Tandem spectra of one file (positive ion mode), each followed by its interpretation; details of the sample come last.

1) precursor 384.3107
83.0889 4
88.1132 11
100.1131 32
138.0551 5
200.0343 6
225.1877 4
241.1074 5
247.2061 5
285.1336 5
285.1857 5
293.9765 5
295.2467 5
303.2673 7 C21H35O+ loss of CH7NO3
313.2544 13 C22H33O+ loss of H9NO3
321.2833 7
323.9927 5
331.2647 100 C22H35O2+ loss of 2 H2O + NH3
346.0174 13
349.2745 52 C22H37O3+ loss of H2O + NH3
367.2868 27 C22H39O4+ loss of NH3
-> The ion is C22H42NO4+. Confidence 0.99. Observed at 46 s.

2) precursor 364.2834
88.0762 21 C4H10NO+
88.1130 100 C5H14N+
91.0541 6 C7H7+
181.1028 5
347.0214 5
364.2838 58 C22H38NO3+ precursor
-> The ion is C22H38NO3+. Confidence 0.98. Observed at 54 s.

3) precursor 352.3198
67.0572 4
81.0708 3 C6H9+
95.0851 4 C7H11+
100.1145 3
109.1027 4
123.1190 3
141.1292 3
179.1380 7
208.1457 3
212.1913 3
279.0901 4
299.2708 4
310.1465 3
317.2849 10 C22H37O+ loss of H2O + NH3
335.2945 62 C22H39O2+ loss of NH3
352.3217 100 C22H42NO2+ precursor
-> The ion is C22H42NO2+. Confidence 0.94. Observed at 119 s.

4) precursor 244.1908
55.0583 12
67.0557 5
69.0720 7
79.0566 3
81.0714 8
83.0002 4
83.0882 10
93.0712 6
95.0866 8 C7H11+ loss of C6H15NO3
97.0652 3 C6H9O+ loss of C7H17NO2
97.1016 10 C7H13+ loss of C6H13NO3
101.0107 3
107.0863 6 C8H11+ loss of C5H15NO3
121.1015 10 C9H13+ loss of C4H13NO3
124.0232 4
131.0838 3
135.1164 4 C10H15+ loss of C3H11NO3
143.0561 9
163.1478 34 C12H19+ loss of CH7NO3
173.1333 3 C13H17+ loss of H9NO3
181.1590 35 C12H21O+ loss of CH5NO2
198.1846 5 C12H24NO+ loss of CH2O2
203.1143 3
208.1688 5 C13H22NO+ loss of 2 H2O
209.1514 4
226.1795 10 C13H24NO2+ loss of H2O
227.1644 62 C13H23O3+ loss of NH3
244.1909 100 C13H26NO3+ precursor
-> The ion is C13H26NO3+. Class: Fatty Acyls. Confidence 1.00. Observed at 196 s.
Ranked candidates for C13H25NO3 [M+H]+: 13-amino-13-oxotridecanoic acid, NC(=O)CCCCCCCCCCCC(=O)O (in silico) (11%) | other (89%)

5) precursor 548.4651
100.1130 10
251.2001 25 C16H27O2+
261.2235 3
279.2313 38 C18H31O2+
449.3621 12 C28H49O4+ loss of C6H13N
495.4197 6 C34H55O2+ loss of 2 H2O + NH3
513.4291 11 C34H57O3+ loss of H2O + NH3
531.3594 3
531.4410 65 C34H59O4+ loss of NH3
548.4649 100 C34H62NO4+ precursor
-> Tentative composition C34H62NO4+. Confidence 0.59. Observed at 213 s.

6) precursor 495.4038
139.0749 5 C8H11O2+
347.3311 5 C24H43O+ loss of C6H12O4
413.2671 24
417.3694 5
445.3678 11 C29H49O3+ loss of CH6O2
477.3941 100 C30H53O4+ loss of H2O
495.4040 23 C30H55O5+ precursor
-> C30H55O5+ fits the precursor and fragments; [M+H]+ of C30H54O5. Structure not assigned. Observed at 236 s.

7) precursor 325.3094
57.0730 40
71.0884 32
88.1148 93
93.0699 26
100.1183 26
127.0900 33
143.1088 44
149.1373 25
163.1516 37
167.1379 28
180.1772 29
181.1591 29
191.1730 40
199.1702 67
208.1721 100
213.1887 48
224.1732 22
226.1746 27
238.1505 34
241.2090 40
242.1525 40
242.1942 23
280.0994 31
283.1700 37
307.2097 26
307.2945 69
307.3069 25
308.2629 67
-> Not annotated. Observed at 240 s.

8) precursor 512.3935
119.0854 4 C9H11+
125.0596 14 C7H9O2+
139.0771 4
141.0538 4 C7H9O3+
203.1038 4
317.3197 4 C23H41+ loss of C6H13NO6
323.3313 5 C22H43O+ loss of C7H11NO5
327.2046 9 C17H29NO5+•
333.3206 4
335.3273 7
357.3210 4
371.3344 6
373.3482 12 C26H45O+ loss of C3H9NO5
375.3268 39 C25H43O2+ loss of C4H11NO4
379.3553 15 C25H47O2+ loss of C4H7NO4
389.3398 12 C26H45O2+ loss of C3H9NO4
391.3574 30 C26H47O2+ loss of C3H7NO4
399.3250 6 C27H43O2+ loss of C2H11NO4
407.3510 60 C26H47O3+ loss of C3H7NO3
409.3306 9 C25H45O4+ loss of C4H9NO2
417.3329 23
421.3664 12 C27H49O3+ loss of C2H5NO3
435.3452 82 C27H47O4+ loss of C2H7NO2
449.3629 24 C28H49O4+ loss of CH5NO2
477.3585 11 C29H49O5+ loss of H2O + NH3
495.3737 34
512.3936 100 C29H54NO6+ precursor
-> Likely formula C29H50O6 ([M+NH4]+, ion C29H54NO6+). Confidence 0.94. Observed at 290 s.

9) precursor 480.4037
125.0593 4 C7H9O2+
137.0591 6 C8H9O2+
167.0723 7
177.0919 6 C11H13O2+
337.3468 5 C23H45O+ loss of C6H9NO3
385.3450 14 C27H45O+ loss of C2H9NO3
399.3588 8
403.3565 26 C27H47O2+ loss of C2H7NO2
417.3748 13 C28H49O2+ loss of CH5NO2
427.3647 8
445.3682 100 C29H49O3+ loss of H2O + NH3
463.3791 77 C29H51O4+ loss of NH3
480.4015 23 C29H54NO4+ precursor
-> The ion is C29H54NO4+. Confidence 1.00. Observed at 292 s.

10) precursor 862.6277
264.2695 20 C18H34N+
502.4998 9 C34H64NO+
520.5067 74 C34H66NO2+
538.5192 11 C34H68NO3+
682.5604 4 C40H76NO7+ loss of C6H12O6
804.5569 5
844.6068 85
862.6193 100 C46H88NO13+ precursor
-> Formula only (level 4): C46H87NO13, [M+H]+. Observed at 353 s.

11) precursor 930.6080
653.5451 100
913.5757 16 C49H86O13P+ loss of NH3
930.6074 37 C49H89NO13P+ precursor
-> Likely formula C49H85O13P ([M+NH4]+, ion C49H89NO13P+). Class: Glycerophospholipids. Confidence 1.00. Observed at 358 s.

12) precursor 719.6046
184.0729 36 C5H15NO4P+
576.5049 3
577.5092 2
578.5077 12
719.5997 100 C40H84N2O6P+ precursor
-> Level 3: SM 35:0;O2 | C40H83N2O6P | [M+H]+. Sum composition; the individual chains are not resolved. Observed at 382 s.

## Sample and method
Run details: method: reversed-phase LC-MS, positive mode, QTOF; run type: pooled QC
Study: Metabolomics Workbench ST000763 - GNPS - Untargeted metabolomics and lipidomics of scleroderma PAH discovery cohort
